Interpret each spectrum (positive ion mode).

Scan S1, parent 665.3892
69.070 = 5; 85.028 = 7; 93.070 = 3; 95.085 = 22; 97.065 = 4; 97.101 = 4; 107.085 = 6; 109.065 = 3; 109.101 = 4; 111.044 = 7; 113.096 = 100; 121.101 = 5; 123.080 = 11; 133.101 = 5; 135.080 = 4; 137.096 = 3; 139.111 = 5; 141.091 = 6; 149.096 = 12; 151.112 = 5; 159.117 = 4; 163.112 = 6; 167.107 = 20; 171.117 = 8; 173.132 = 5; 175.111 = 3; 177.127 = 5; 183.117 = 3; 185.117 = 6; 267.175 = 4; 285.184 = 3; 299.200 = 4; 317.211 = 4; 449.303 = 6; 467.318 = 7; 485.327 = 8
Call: Composition C36H57O11+; not identified further. Likely class: Steroids and steroid derivatives. tR 5.4 min.
Peaks: 69.070 = C5H9+ | 85.028 = C4H5O2+ | 95.085 = C7H11+ | 97.101 = C7H13+ | 107.085 = C8H11+ | 111.044 = C6H7O2+ | 113.096 = C7H13O+ | 121.101 = C9H13+ | 123.080 = C8H11O+ | 133.101 = C10H13+ | 139.111 = C9H15O+ | 141.091 = C8H13O2+ | 149.096 = C10H13O+ | 151.112 = C10H15O+ | 159.117 = C12H15+ | 163.112 = C11H15O+ | 167.107 = C10H15O2+ | 171.117 = C13H15+ | 173.132 = C13H17+ | 177.127 = C12H17O+ | 185.117 = C10H17O3+ | 485.327 = C30H45O5+

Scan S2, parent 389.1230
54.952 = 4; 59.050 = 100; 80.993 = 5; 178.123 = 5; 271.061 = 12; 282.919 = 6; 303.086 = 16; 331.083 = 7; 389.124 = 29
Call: Unknown. tR 5.9 min.

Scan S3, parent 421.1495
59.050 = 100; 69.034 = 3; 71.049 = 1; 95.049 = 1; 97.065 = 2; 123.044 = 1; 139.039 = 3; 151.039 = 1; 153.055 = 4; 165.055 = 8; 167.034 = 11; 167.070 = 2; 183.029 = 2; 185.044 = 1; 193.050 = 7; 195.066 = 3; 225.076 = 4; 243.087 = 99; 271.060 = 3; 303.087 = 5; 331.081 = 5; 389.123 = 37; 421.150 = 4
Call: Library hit: methyl 3,5-dimethoxy-2-[5-methoxy-6-(2-methoxypropyl)-4-oxopyran-3-carbonyl]benzoate; C21H24O9; [M+H]+; COC(=O)c1cc(OC)cc(OC)c1C(=O)c1coc(CC(C)OC)c(OC)c1=O. Compound class: Organic oxygen compounds / Organooxygen compounds. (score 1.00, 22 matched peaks). tR 5.9 min.
Peaks: 59.050 = C3H7O+ | 69.034 = C4H5O+ | 71.049 = C4H7O+ | 95.049 = C6H7O+ | 97.065 = C6H9O+ | 123.044 = C7H7O2+ | 139.039 = C7H7O3+ | 151.039 = C8H7O3+ | 153.055 = C8H9O3+ | 165.055 = C9H9O3+ | 167.034 = C8H7O4+ | 167.070 = C9H11O3+ | 183.029 = C8H7O5+ | 185.044 = C8H9O5+ | 193.050 = C10H9O4+ | 195.066 = C10H11O4+ | 225.076 = C11H13O5+ | 243.087 = C11H15O6+ | 271.060 = C15H11O5+ | 303.087 = C16H15O6+ | 331.081 = C17H15O7+ (loss of C4H10O2) | 389.123 = C20H21O8+ (loss of CH4O) | 421.150 = C21H25O9+ (precursor)

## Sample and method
MS platform: Q Exactive
Preparation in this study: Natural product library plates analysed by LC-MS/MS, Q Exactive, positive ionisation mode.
Study design: A library of natural product samples arranged in multi-well plates was profiled by LC-MS/MS in positive mode on a Q Exactive for GNPS spectral library building. No treatment comparison is designed.
Sample metadata: material: natural product library plate; method: Q Exactive, positive mode
Study: NIH NPAC ACONN Natural Products - Q-Exactive - Positive
Tags: Natural Products
Accession: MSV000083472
